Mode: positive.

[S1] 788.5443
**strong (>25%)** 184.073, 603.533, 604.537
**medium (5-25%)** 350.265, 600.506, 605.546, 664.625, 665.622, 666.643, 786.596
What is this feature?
Fragments are those of a phosphatidylserine. Mass fits PS 36:2, C42H78NO10P, as [M+H]+. Observed at 532 s.
Assigned peaks: 603.533: C39H71O4+

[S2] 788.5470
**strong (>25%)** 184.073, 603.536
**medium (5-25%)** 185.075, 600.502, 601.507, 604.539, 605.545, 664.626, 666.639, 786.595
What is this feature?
Fragments are those of a phosphatidylserine. Mass fits PS 36:2, C42H78NO10P, as [M+H]+. Only the total of carbons and double bonds is known. Observed at 542 s.
Assigned peaks: 603.536: C39H71O4+

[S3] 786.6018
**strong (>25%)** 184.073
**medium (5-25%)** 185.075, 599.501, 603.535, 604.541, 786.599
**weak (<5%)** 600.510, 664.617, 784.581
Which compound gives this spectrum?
PC 36:2, C44H84NO8P, [M+H]+; phosphatidylcholine by its class-specific fragments. Sum composition; the individual chains are not resolved. Observed at 550 s.
Assigned peaks: 184.073: C5H15NO4P+; 603.535: C39H71O4+; 786.599: C44H85NO8P+ (precursor)

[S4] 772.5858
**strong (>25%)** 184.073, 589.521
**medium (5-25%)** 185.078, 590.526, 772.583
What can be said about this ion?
Best ion formula, uncertain: C43H83NO8P+. Observed at 552 s.
Assigned peaks: 184.073: C5H15NO4P+; 589.521: C38H69O4+; 772.583: C43H83NO8P+ (precursor)

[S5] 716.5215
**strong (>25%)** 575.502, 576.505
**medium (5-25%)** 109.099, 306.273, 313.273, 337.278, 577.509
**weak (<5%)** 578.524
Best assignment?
phosphatidylethanolamine; PE 34:2; C39H74NO8P; [M+H]+. Only the total of carbons and double bonds is known. Observed at 553 s.
Assigned peaks: 313.273: C19H37O3+; 575.502: C37H67O4+

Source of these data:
Source given for the study: food metagenome
MS platform: maXis
Preparation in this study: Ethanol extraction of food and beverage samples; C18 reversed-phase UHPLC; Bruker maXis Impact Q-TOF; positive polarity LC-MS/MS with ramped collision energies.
Material: food and beverage
Extract: ethanol
Method: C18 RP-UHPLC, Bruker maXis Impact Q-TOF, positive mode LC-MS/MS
Project: Global Foodomics dataset 3500
Repository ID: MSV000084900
